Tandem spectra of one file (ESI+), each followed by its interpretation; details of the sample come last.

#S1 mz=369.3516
67.0548:11 [C5H7+]
69.0707:31 [C5H9+]
71.0860:12 [C5H11+]
79.0549:13 [C6H7+]
81.0699:43 [C6H9+]
83.0862:27 [C6H11+]
93.0705:11 [C7H9+]
95.0856:56 [C7H11+]
97.1019:10 [C7H13+]
105.0706:13 [C8H9+]
107.0863:11 [C8H11+]
109.1012:63 [C8H13+]
119.0865:11 [C9H11+]
121.1025:14
123.1102:9
123.1184:36
124.0882:40
133.1024:14
135.1167:52 [C10H15+]
147.1169:100 [C11H15+]
148.1222:11
149.1344:25
161.1322:55 [C12H17+]
175.1498:14
184.0756:24
202.1106:10
243.2133:13
369.3512:82 [precursor]
Result: Ion formula C27H45+; adduct and structure open. Class: Steroids and steroid derivatives. Observed at 3.8 min.

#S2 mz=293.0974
58.0657:3
81.0897:2
86.0607:3 [C4H8NO+]
88.0401:4 [C3H6NO2+]
98.9758:2
113.0600:6
114.0558:5 [C5H8NO2+ loss of C5H9NO6]
116.9869:4
121.1025:3
123.0814:2
132.0657:58 [C5H10NO3+ loss of C5H7NO5]
133.0699:3
136.0102:2
160.0603:100 [C6H10NO4+ (*CCN(CC(=O)O)CC(=O)O)]
161.0650:7
190.9880:8
232.9980:3
247.0935:3 [C9H15N2O6+ loss of CH2O2]
250.9360:2
253.1416:3
255.2135:4
293.0982:13 [precursor]
Result: Putatively EDTA (C10H16N2O8, [M+H]+): O=C(O)CN(CCN(CC(=O)O)CC(=O)O)CC(=O)O. (Organic acids and derivatives > Carboxylic acids and derivatives). Observed at 3.9 min.

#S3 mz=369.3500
57.0705:9 [C4H9+]
67.0550:8 [C5H7+]
71.0861:10 [C5H11+]
81.0699:57 [C6H9+]
83.0861:29 [C6H11+]
95.0854:67 [C7H11+]
97.1019:13 [C7H13+]
105.0706:8 [C8H9+]
107.0865:27 [C8H11+]
109.1012:64 [C8H13+]
119.0863:14 [C9H11+]
121.1023:29
123.1167:51 [C9H15+]
124.0871:44
133.1022:9 [C10H13+]
135.1185:42
147.1170:73 [C11H15+]
148.1219:10
149.1336:25
161.1322:57 [C12H17+]
175.1501:26
184.0748:14
202.1105:9
215.1813:13
219.2137:9
243.2122:11 [C18H27+ loss of C9H18]
276.8673:8
369.3509:100 [precursor]
Result: Ion formula C27H45+; adduct and structure open. Class: Steroids and steroid derivatives. Observed at 4.0 min.

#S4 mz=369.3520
57.0707:14 [C4H9+]
69.0704:19 [C5H9+]
81.0701:55 [C6H9+]
83.0862:14 [C6H11+]
93.0707:14 [C7H9+]
95.0855:59 [C7H11+]
97.1021:11 [C7H13+]
105.0707:14 [C8H9+]
107.0860:11 [C8H11+]
109.1013:50 [C8H13+]
111.1179:12
119.0868:14
121.1026:25
123.1184:31
124.0886:68
133.1026:27
135.1186:45
137.1343:9
142.9496:12
147.1173:77 [C11H15+]
149.1344:30
161.1326:60 [C12H17+]
175.1496:26
176.1552:9
184.0759:8
203.1814:13
207.2127:8
369.3517:100 [precursor]
Result: Ion formula C27H45+; adduct and structure open. Class: Steroids and steroid derivatives. Observed at 4.2 min.
Candidates, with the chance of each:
  18% Cholestan-3-One, CC(C)CCCC(C)C1CCC2C3CCC4CC(=O)CCC4(C)C3CCC12C as [M+H-H2O]+
  7% 5-beta-cholestan-3-beta,6-beta-diol, CC(C)CCCC(C)C1CCC2C3CC(O)C4CC(O)CCC4(C)C3CCC12C as [M+H-2H2O]+
  6% 5beta-cholestane-3alpha,7alpha-diol, CC(C)CCCC(C)C1CCC2C3C(O)CC4CC(O)CCC4(C)C3CCC12C as [M+H-2H2O]+
  6% 5alpha-Hydroxycholesterol, CC(C)CCCC(C)C1CCC2C3CCC4(O)CC(O)CCC4(C)C3CCC12C as [M+H-2H2O]+
  5% CC(C)CCCC(C)C1CCC2C3CCC4CC(O)CC(O)C4(C)C3CCC12C as [M+H-2H2O]+
  58% something else

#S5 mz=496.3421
60.0816:3
73.9553:3
86.0926:2
86.0973:14 [C5H12N+]
104.1069:50 [C5H14NO+]
123.1178:3
125.0011:3
126.0977:3
184.0735:100 [C5H15NO4P+]
185.0791:5
214.0491:2
314.9708:3
330.0223:3
336.8302:3
496.3483:5
Result: [M+H]+ of LPC 16:0, C24H50NO7P (rule-based lipid annotation). Observed at 4.4 min.

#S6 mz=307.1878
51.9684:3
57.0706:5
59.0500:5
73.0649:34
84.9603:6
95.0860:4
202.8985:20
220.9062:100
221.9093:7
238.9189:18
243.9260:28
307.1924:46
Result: Unassigned. Observed at 4.5 min.

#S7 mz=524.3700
60.0815:3
81.0705:4 [C6H9+]
86.0972:22 [C5H12N+]
91.0551:4
104.1069:74 [C5H14NO+]
123.1171:4
125.0014:4
184.0733:100 [C5H15NO4P+]
185.0781:5
385.2775:6
Result: LPC 18:0, C26H54NO7P, [M+H]+; lysophosphatidylcholine by its class-specific fragments. Observed at 4.6 min.

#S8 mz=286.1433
57.0707:7
69.0705:2
81.0704:3
83.0863:2
84.0814:3 [C5H10N+]
85.1018:2
86.0968:4 [C5H12N+]
95.0860:5
97.1018:2
112.0769:6
135.0457:21
143.0504:3
171.0461:3
195.1410:8
201.0547:100 [C12H9O3+ loss of C5H11N]
202.0578:15
286.1430:60 [precursor]
Result: Tentative: Piperine (C17H19NO3, [M+H]+), O=C(C=CC=Cc1ccc2c(c1)OCO2)N1CCCCC1, or a close isomer. (Alkaloids and derivatives). Observed at 4.7 min.

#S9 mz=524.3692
81.0703:2
86.0965:15 [C5H12N+]
93.0703:3
95.0862:2
104.1069:52 [C5H14NO+]
105.1106:2
125.0012:4
184.0734:100 [C5H15NO4P+]
185.0773:8
385.2808:10
506.3686:4
524.3699:7 [precursor]
Result: lysophosphatidylcholine; LPC 18:0; C26H54NO7P; [M+H]+. Observed at 4.8 min.

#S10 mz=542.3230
60.0812:2
86.0964:13 [C5H12N+]
104.1069:11 [C5H14NO+]
124.9998:5 [C2H6O4P+]
184.0734:100 [C5H15NO4P+]
185.0769:5
Result: Fragments are those of a lysophosphatidylcholine. Mass fits LPC 20:5, C28H48NO7P, as [M+H]+. Observed at 4.9 min.

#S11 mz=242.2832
57.0341:1
57.0703:24 [C4H9+ loss of C12H27N]
59.9631:2
69.0706:3 [C5H9+ loss of C11H27N]
71.0857:15 [C5H11+ loss of C11H25N]
81.0704:6
83.0862:8 [C6H11+ loss of C10H25N]
85.0647:2
85.1019:8 [C6H13+ loss of C10H23N]
89.8880:2
91.0544:12
95.0861:8
97.1015:3 [C7H13+ loss of C9H23N]
109.1021:8
113.0971:2
114.0942:2
121.1022:2
142.1611:2
170.1368:2
226.1826:8
227.2044:3
242.2839:100 [precursor]
Result: Ion formula C16H36N+; adduct and structure open. Class: Organonitrogen compounds. Observed at 5.0 min.

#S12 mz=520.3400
60.0811:5 [C3H10N+]
86.0964:19 [C5H12N+]
104.1069:87 [C5H14NO+]
105.1102:5
124.9998:7 [C2H6O4P+]
184.0733:100 [C5H15NO4P+]
185.0769:6
502.3287:4
520.3401:10 [precursor]
Result: Level 3: LPC 18:2 | C26H50NO7P | [M+H]+. Observed at 5.0 min.

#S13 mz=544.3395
60.0811:5 [C3H10N+]
86.0964:20 [C5H12N+]
104.1069:89 [C5H14NO+]
105.1102:6
124.9998:7 [C2H6O4P+]
184.0733:100 [C5H15NO4P+]
185.0769:5
526.3297:4
544.3397:9 [precursor]
Result: Fragments are those of a lysophosphatidylcholine. Mass fits LPC 20:4, C28H50NO7P, as [M+H]+. Observed at 5.0 min.

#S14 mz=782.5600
57.0703:3
71.0730:2
71.0857:2
81.0706:2
83.0863:2
86.0964:27 [C5H12N+]
95.0856:2
104.1068:3
124.9998:4
146.9817:37 [C2H5NaO4P+]
184.0733:100
185.0771:3
599.5117:4 [C34H73NaO4P+ loss of C8H9NO4]
600.5179:2
Result: Ion formula C42H82NNaO8P+; adduct and structure open. Class: Glycerophospholipids. Observed at 5.2 min.

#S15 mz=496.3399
60.0812:4 [C3H10N+]
86.0964:17 [C5H12N+]
104.1069:79 [C5H14NO+]
105.1102:4
124.9998:7 [C2H6O4P+]
184.0733:100 [C5H15NO4P+]
185.0769:6
313.2724:2
478.3293:4 [C24H49NO6P+ loss of H2O]
496.3394:10 [precursor]
Result: Level 3: LPC 16:0 | C24H50NO7P | [M+H]+. Observed at 5.2 min.

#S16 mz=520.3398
60.0811:3
86.0963:13 [C5H12N+]
104.1068:20 [C5H14NO+]
124.9997:5 [C2H6O4P+]
184.0732:100 [C5H15NO4P+]
Result: LPC 18:2, C26H50NO7P, [M+H]+; lysophosphatidylcholine by its class-specific fragments. Observed at 5.3 min.

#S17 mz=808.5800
57.0703:4 [C4H9+]
60.0811:2
67.0545:5 [C5H7+]
69.0701:2
71.0731:3
71.0857:4 [C5H11+]
81.0699:7 [C6H9+]
85.1011:3
86.0964:48 [C5H12N+]
87.0996:2
95.0854:7 [C7H11+]
97.1011:2
109.1012:4
124.9998:5
146.9818:80 [C2H5NaO4P+]
184.0733:100
185.0770:3
603.5338:3
625.5135:10
626.5123:5
749.5074:4
808.5814:3 [precursor]
Result: Best ion formula, uncertain: C44H84NNaO8P+. Observed at 5.4 min.

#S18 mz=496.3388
60.0811:4
86.0964:15 [C5H12N+]
104.1069:72 [C5H14NO+]
105.1102:4
124.9998:6 [C2H6O4P+]
184.0733:100 [C5H15NO4P+]
185.0768:6
313.2733:2
478.3286:4
496.3393:10 [precursor]
Result: [M+H]+ of LPC 16:0, C24H50NO7P (rule-based lipid annotation). Observed at 5.5 min.

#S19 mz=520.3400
59.0495:13 [C3H7O+]
60.0811:4
67.0545:2
69.0702:3
81.0700:3
86.0964:18 [C5H12N+]
87.0440:2
95.0854:4 [C7H11+]
104.1069:71 [C5H14NO+]
105.1102:3
109.1012:2
117.0910:3
124.9999:6 [C2H6O4P+]
174.1280:3
184.0734:100 [C5H15NO4P+]
185.0771:4
520.3380:5 [precursor]
Result: Lipid: LPC 18:2 (C26H50NO7P, [M+H]+). Observed at 5.5 min.

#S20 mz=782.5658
55.0546:2
57.0703:6 [C4H9+]
67.0545:4
69.0701:4 [C5H9+]
71.0731:3
71.0857:5 [C5H11+]
81.0699:6 [C6H9+]
83.0856:5 [C6H11+]
85.1012:3
86.0964:44 [C5H12N+]
87.0996:2
95.0854:8 [C7H11+]
97.1011:3
109.1012:4 [C8H13+]
146.9817:100 [C2H5NaO4P+]
147.9852:2
184.0733:32
577.5181:6
578.5219:2
599.4967:13
600.5016:7
723.4895:6 [C39H73NaO8P+ loss of C3H9N]
724.4914:3
782.5646:4 [precursor]
Result: [M+Na]+ of PC 34:1, C42H82NO8P. Observed at 5.6 min.

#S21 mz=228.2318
55.0547:10 [C4H7+ loss of C10H23NO]
56.0499:2 [C3H6N+ loss of C11H24O]
57.0703:7 [C4H9+ loss of C10H21NO]
67.0550:2 [C5H7+ loss of C9H23NO]
69.0701:15 [C5H9+ loss of C9H21NO]
70.0654:14 [C4H8N+ loss of C10H22O]
71.0857:4 [C5H11+ loss of C9H19NO]
81.0700:3 [C6H9+ loss of C8H21NO]
83.0855:13 [C6H11+ loss of C8H19NO]
84.0808:19 [C5H10N+ loss of C9H20O]
85.1012:2 [C6H13+ loss of C8H17NO]
95.0855:2 [C7H11+ loss of C7H19NO]
97.1011:9 [C7H13+ loss of C7H17NO]
98.0973:2 [C6H12N+ loss of C8H18O]
111.1168:2 [C8H15+ loss of C6H15NO]
116.9516:3
117.9596:2
118.9675:2
119.9751:7
121.9727:2
134.9623:2
141.9852:1
145.9562:2
163.9647:9
165.9649:1
210.2216:4 [C14H28N+ loss of H2O]
211.1260:5
228.2319:100 [precursor]
Result: Ion formula C14H30NO+; adduct and structure open. Observed at 5.6 min.

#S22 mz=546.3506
57.0707:4 [C4H9+]
81.0707:4 [C6H9+]
85.1018:3 [C6H13+]
86.0964:19 [C5H12N+]
89.0596:7
95.0865:4 [C7H11+]
104.1069:100 [C5H14NO+]
105.1104:6
119.0859:7
146.9819:18 [C2H5NaO4P+]
184.0734:16
341.3058:8 [C21H41O3+]
487.2791:26 [C23H45NaO7P+ loss of C3H9N]
488.2831:10
546.3528:4 [precursor]
Result: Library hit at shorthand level: LPC 18:0 | C26H54NO7P | [M+Na]+. Branching and the place of the chain on the backbone are not determined. Observed at 5.6 min.

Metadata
Organism: Homo sapiens
Mass spectrometer: Q Exactive
Preparation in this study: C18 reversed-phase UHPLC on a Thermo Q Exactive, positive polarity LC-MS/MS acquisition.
Method: C18 RP-UHPLC, positive mode, Q Exactive
Material: blood plasma
Project: ONR HumanStudy
Tags: Sleep
